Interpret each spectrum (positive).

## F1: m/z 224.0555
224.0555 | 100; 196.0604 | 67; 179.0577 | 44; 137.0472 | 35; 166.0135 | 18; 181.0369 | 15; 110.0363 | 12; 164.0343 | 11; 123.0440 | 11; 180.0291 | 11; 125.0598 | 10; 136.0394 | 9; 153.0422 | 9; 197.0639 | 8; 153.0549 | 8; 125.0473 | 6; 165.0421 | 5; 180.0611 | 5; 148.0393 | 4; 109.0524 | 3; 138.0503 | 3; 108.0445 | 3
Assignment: Composition C10H10NO5+; not identified further. tR 2.0 min.

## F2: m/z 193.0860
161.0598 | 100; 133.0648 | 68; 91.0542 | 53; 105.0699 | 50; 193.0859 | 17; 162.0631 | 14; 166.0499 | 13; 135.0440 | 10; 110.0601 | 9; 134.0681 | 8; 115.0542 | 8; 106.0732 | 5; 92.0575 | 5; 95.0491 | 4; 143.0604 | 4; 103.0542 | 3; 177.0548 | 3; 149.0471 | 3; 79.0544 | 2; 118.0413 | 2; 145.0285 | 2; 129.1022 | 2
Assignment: Composition C11H13O3+; not identified further. Likely class: Phenols. Possibly formed in the source. tR 2.2 min.

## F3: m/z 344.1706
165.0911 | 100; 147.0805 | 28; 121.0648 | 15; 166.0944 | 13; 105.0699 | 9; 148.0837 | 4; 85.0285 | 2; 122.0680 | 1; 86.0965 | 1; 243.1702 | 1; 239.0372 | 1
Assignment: Likely formula C16H22O7 ([M+NH4]+, ion C16H26NO7+). tR 2.1 min.

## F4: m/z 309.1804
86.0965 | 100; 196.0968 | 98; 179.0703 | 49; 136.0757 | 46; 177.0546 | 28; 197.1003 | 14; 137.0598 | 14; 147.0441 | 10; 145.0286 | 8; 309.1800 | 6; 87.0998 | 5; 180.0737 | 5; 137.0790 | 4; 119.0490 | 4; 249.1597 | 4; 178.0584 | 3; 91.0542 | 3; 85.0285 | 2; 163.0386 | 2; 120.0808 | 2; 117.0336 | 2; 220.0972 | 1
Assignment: Level 3: related to the [M+H]+ ion of Ile-Tyr, CCC(C)C(N)C(=O)NC(Cc1ccc(O)cc1)C(=O)O, with +CH2 (+14.0157 Da). So [M+H]+ of C16H24N2O4. The formula is firmer than the structure. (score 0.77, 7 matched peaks). tR 2.3 min.

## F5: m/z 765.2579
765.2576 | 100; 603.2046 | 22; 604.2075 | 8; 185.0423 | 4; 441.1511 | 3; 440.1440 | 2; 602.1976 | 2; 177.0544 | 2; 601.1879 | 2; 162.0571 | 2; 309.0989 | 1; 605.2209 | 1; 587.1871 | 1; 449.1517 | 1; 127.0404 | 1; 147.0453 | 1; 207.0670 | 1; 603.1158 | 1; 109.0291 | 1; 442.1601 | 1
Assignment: Neutral formula C34H46O18 ([M+Na]+); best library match Eleutheroside E, SMILES OC1C(CO)OC(Oc2c(OC)cc(C3OCC4C(c5cc(OC)c(OC6OC(CO)C(O)C(O)C6O)c(OC)c5)OCC34)cc2OC)C(O)C1O. Stereochemistry is not determined. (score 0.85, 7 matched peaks). tR 2.3 min.

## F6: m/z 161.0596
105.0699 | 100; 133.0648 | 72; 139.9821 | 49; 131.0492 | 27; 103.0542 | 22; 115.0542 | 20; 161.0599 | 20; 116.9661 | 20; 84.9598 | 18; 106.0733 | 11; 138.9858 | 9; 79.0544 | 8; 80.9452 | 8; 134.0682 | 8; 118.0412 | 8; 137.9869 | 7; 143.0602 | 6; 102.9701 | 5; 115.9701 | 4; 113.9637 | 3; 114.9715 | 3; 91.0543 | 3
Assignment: Composition C10H9O2+; not identified further. Possibly formed in the source. tR 2.2 min.

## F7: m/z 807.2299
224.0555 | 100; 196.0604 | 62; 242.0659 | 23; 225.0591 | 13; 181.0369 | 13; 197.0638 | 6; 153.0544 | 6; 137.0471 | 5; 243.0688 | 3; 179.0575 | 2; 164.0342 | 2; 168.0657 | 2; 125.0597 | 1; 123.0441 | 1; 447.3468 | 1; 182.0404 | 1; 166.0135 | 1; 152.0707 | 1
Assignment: Composition C32H43N2O22+; not identified further. tR 2.0 min.
Possible structures for C16H21NO11 [2M+H]+ (probability): COc1ccc2c(c1OC)OC(OC1OC(CO)C(O)C(O)C1O)C(=O)N2O: 0.30 | not listed: 0.70

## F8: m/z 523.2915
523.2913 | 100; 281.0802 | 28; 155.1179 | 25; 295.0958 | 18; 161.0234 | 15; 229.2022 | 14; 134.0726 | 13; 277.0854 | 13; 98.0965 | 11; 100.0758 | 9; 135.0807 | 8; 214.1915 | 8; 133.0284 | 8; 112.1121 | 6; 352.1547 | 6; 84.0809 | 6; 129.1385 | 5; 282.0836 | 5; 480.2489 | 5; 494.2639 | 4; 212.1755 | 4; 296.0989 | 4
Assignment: Likely formula C29H38N4O5 ([M+H]+, ion C29H39N4O5+). tR 2.3 min.
Possible structures for C29H38N4O5 [M+H]+ (probability): Ephedradine B, COc1cc(C2Oc3ccc4cc3C2C(=O)N2CCCCNCCCNC4CC(O)=NCCC2)ccc1O: 0.11 | COc1cc2cc3c1OC(c1ccc(O)cc1)C3C(=O)N1CCCCNCCCNC2CC(=O)NCCC1: 0.06 | COc1ccc(C2Oc3c(O)cc4cc3C2C(=O)N2CCCCNCCCNC4CC(=O)NCCC2)cc1 (in silico): 0.05 | not listed: 0.78

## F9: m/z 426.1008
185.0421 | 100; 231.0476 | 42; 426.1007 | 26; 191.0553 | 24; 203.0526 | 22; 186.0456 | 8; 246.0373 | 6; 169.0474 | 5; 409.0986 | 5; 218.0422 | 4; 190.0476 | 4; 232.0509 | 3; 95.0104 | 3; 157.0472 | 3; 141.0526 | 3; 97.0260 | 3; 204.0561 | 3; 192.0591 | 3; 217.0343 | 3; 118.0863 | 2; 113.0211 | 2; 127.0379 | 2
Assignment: Likely formula C16H21NO11 ([M+Na]+, ion C16H21NNaO11+). tR 2.0 min.
Possible structures for C16H21NO11 [M+Na]+ (probability): COc1ccc2c(c1OC)OC(OC1OC(CO)C(O)C(O)C1O)C(=O)N2O: 0.46 | COc1ccc2c(c1)OC(O)(C1(O)C(O)OC(CO)C(O)C1O)C(=O)N2OC: 0.05 | COc1cc2c(cc1OC)N(O)C(=O)C(OC1OC(CO)C(O)C(O)C1O)O2 (in silico): 0.04 | COc1c(CO)ccc2c1OC(OC1OC(CO)C(O)C(O)C1O)C(=O)N2O: 0.04 | not listed: 0.41

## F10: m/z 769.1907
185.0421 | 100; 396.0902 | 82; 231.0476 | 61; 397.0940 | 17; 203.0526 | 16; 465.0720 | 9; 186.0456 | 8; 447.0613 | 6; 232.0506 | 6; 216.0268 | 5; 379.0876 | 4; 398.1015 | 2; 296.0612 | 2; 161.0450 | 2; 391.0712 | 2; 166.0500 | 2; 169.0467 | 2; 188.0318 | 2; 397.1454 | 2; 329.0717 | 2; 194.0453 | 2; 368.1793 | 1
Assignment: Composition C30H38N2NaO20+; not identified further. tR 2.0 min.

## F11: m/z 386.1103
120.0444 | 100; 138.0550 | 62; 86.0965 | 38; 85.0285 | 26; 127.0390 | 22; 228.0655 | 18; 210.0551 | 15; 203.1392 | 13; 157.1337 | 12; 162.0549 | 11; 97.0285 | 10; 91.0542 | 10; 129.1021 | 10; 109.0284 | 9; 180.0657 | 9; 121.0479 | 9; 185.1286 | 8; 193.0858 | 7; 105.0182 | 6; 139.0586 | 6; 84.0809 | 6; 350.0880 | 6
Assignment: Likely formula C16H19NO10 ([M+H]+, ion C16H20NO10+). tR 2.2 min.
Possible structures for C16H19NO10 [M+H]+ (probability): O=C(O)CC(=O)OCC1OC(Nc2ccccc2C(=O)O)C(O)C(O)C1O (in silico): 0.13 | Nc1ccccc1C(=O)OC1OC(COC(=O)CC(=O)O)C(O)C(O)C1O (in silico): 0.04 | not listed: 0.83

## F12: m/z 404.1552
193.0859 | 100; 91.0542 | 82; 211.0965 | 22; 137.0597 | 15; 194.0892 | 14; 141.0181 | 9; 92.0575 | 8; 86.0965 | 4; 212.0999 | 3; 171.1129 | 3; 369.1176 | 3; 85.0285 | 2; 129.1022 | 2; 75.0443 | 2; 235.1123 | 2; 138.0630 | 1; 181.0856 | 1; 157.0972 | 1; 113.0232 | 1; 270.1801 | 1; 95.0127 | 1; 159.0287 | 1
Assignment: Likely formula C17H22O10 ([M+NH4]+, ion C17H26NO10+). Likely class: Organooxygen compounds. tR 2.2 min.

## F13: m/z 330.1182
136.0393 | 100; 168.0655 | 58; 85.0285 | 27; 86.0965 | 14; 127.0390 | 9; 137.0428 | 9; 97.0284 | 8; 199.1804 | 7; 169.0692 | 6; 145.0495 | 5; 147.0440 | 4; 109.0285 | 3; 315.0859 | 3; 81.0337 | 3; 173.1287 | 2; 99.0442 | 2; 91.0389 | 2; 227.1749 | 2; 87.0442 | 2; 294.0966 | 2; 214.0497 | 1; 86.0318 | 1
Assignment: Likely formula C14H19NO8 ([M+H]+, ion C14H20NO8+). tR 2.3 min.
Possible structures for C14H19NO8 [M+H]+ (probability): COC(=O)c1cccc(OC2OC(CO)C(O)C(O)C2O)c1N (in silico): 0.15 | COC(=O)c1cc(N)ccc1OC1OC(CO)C(O)C(O)C1O: 0.09 | not listed: 0.76

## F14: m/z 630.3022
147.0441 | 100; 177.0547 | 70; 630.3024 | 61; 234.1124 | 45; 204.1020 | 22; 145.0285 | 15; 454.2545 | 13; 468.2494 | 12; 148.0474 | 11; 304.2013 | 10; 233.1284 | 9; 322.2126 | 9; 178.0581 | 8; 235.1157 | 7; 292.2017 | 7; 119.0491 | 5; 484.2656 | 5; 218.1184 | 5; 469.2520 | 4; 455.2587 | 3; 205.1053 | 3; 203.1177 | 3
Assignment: Likely formula C32H43N3O10 ([M+H]+, ion C32H44N3O10+). tR 2.1 min.

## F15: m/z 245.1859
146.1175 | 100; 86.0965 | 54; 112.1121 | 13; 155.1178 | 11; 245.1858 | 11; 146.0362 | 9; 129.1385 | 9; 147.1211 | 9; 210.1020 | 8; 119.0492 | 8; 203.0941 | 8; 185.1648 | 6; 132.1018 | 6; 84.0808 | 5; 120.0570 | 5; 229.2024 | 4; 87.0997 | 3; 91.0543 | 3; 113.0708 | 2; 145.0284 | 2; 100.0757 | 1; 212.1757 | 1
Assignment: Likely formula C12H24N2O3 ([M+H]+, ion C12H25N2O3+). Likely class: Carboxylic acids and derivatives. tR 2.2 min.

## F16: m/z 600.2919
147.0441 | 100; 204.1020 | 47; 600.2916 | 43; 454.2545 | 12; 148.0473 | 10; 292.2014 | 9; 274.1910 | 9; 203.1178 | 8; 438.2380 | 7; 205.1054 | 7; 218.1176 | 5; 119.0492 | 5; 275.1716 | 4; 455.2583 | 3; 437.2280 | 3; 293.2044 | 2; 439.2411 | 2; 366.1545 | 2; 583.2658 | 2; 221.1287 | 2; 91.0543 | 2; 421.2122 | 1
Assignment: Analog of Dicoumaroyl Spermidine (O=C(C=Cc1ccc(O)cc1)NCCCCNCCCNC(=O)C=Cc1ccc(O)cc1); mass difference +162.0528, +C6H10O5. That gives C31H41N3O9 ([M+H]+). The link is tentative. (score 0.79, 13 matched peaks). tR 2.1 min.

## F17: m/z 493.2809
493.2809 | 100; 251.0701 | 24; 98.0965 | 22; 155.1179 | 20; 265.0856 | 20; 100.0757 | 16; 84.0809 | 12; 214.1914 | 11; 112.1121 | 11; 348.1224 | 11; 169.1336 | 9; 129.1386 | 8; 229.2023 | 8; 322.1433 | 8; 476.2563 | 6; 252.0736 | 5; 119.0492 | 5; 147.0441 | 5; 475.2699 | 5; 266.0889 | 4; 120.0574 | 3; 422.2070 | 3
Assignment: Likely formula C28H36N4O4 ([M+H]+, ion C28H37N4O4+). tR 2.0 min.
Possible structures for C28H36N4O4 [M+H]+ (probability): O=C1C2c3cc(ccc3OC2c2ccc(O)cc2)C2CC(O)=NCCCN1CCCCNCCCN2: 0.28 | O=C1CC2NCCCNCCCCN(CCCN1)C(=O)C=Cc1ccc(O)c(c1)Oc1ccc2cc1: 0.17 | O=C1CC2NCCCCNCCCN(CCCN1)C(=O)C1c3cc2ccc3OC1c1ccc(O)cc1: 0.05 | O=C1CC2NCCCNCCCCN(CCCN1)C(=O)C1c3c(cccc32)OC1c1ccc(O)cc1: 0.04 | not listed: 0.46

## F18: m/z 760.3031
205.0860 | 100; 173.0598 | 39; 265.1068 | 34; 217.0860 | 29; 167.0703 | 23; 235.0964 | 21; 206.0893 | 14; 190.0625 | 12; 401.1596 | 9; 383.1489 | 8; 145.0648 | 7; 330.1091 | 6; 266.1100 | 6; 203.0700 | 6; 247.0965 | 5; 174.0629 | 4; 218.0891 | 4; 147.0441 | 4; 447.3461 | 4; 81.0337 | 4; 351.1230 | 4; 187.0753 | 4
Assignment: [M+NH4]+ of Eleutheroside E (C34H46O18); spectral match. COc1cc(C2OCC3C(c4cc(OC)c(OC5OC(CO)C(O)C(O)C5O)c(OC)c4)OCC23)cc(OC)c1OC1OC(CO)C(O)C(O)C1O Regioisomers cannot be ruled out by MS2. tR 2.3 min.

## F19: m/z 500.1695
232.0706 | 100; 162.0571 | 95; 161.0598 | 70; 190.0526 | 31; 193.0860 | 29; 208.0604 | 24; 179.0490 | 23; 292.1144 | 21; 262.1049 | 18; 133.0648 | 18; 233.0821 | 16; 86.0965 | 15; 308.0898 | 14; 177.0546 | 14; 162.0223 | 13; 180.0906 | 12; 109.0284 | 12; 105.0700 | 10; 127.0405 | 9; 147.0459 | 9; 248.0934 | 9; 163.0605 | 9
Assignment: Likely formula C21H29N3O9S ([M+H]+, ion C21H30N3O9S+). tR 2.3 min.
Possible structures for C21H29N3O9S [M+H]+ (probability): sinapyl-glutathione, COc1cc(C=CCNC(CCC(=O)NC(CS)C(=O)NCC(=O)O)C(=O)O)cc(OC)c1O: 0.13 | S-sinapylglutathione, COc1cc(C=CCSCC(NC(=O)CCC(N)C(=O)O)C(=O)NCC(=O)O)cc(OC)c1O: 0.09 | not listed: 0.78

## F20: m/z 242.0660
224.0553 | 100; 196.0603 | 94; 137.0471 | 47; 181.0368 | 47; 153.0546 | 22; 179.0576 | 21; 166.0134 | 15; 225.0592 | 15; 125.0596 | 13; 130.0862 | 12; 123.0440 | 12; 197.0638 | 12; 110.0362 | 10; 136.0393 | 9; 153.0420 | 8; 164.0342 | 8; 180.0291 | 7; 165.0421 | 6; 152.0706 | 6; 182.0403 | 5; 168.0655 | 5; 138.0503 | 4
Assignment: Composition C10H12NO6+; not identified further. tR 2.0 min.

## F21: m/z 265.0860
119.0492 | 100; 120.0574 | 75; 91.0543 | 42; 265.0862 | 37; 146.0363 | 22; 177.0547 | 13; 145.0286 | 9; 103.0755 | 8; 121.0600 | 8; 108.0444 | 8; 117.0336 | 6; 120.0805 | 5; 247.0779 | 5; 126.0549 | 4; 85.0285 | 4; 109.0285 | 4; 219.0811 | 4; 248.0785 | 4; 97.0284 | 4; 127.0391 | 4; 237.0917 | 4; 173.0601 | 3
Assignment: Composition C17H13O3+; not identified further. tR 2.2 min.

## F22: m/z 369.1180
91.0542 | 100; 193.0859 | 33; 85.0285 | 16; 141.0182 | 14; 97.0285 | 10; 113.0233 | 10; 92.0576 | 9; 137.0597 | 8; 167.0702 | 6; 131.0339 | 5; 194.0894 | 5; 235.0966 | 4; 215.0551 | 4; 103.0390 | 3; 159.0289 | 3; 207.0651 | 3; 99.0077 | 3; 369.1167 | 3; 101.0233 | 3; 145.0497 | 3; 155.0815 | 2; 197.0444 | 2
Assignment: Composition C17H21O9+; not identified further. tR 2.2 min.

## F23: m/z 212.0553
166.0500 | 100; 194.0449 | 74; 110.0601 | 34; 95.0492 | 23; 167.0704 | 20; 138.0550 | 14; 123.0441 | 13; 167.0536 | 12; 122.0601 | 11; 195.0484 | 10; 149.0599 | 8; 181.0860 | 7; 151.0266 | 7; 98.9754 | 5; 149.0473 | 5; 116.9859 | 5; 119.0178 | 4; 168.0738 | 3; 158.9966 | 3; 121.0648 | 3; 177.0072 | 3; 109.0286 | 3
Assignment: Composition C9H10NO5+; not identified further. tR 2.2 min.

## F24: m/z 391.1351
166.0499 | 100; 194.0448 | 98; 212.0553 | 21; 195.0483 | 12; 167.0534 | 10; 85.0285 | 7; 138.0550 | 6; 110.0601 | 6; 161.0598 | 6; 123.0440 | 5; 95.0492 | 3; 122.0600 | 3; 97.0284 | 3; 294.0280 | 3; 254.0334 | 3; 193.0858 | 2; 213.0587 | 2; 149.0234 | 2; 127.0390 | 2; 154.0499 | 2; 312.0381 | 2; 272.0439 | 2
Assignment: [M+NH4]+ of C15H19NO10: DIMBOA + O-Hex, COc1ccc2c(c1)OC(OC1OC(CO)C(O)C(O)C1O)C(=O)N2O, or an isomer much like it. tR 2.0 min.
Possible structures for C15H19NO10 [M+NH4]+ (probability): DIMBOA + O-Hex, COc1ccc2c(c1)OC(OC1OC(CO)C(O)C(O)C1O)C(=O)N2O: 0.90 | not listed: 0.10

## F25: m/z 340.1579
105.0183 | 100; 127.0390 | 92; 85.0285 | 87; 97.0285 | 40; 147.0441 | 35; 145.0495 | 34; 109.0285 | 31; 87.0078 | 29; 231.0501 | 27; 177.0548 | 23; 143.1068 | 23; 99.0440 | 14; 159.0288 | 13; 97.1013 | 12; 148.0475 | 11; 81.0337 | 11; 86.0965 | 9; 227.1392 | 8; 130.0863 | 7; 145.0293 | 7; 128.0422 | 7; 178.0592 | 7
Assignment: Likely formula C13H22O9 ([M+NH4]+, ion C13H26NO9+). tR 2.1 min.
Possible structures for C13H22O9 [M+NH4]+ (probability): CCCCOC1OC(COC(=O)CC(=O)O)C(O)C(O)C1O (in silico): 0.11 | CC(C)COC1OC(COC(=O)CC(=O)O)C(O)C(O)C1O (in silico): 0.03 | not listed: 0.86

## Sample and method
Organism or sample type: Zea mays with Bacillus subtilis
Mass spectrometer: Q-Exactive
Preparation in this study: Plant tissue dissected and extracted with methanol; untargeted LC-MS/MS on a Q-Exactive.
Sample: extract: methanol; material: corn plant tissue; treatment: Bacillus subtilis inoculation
Project: Corn-Bacillus Interaction V
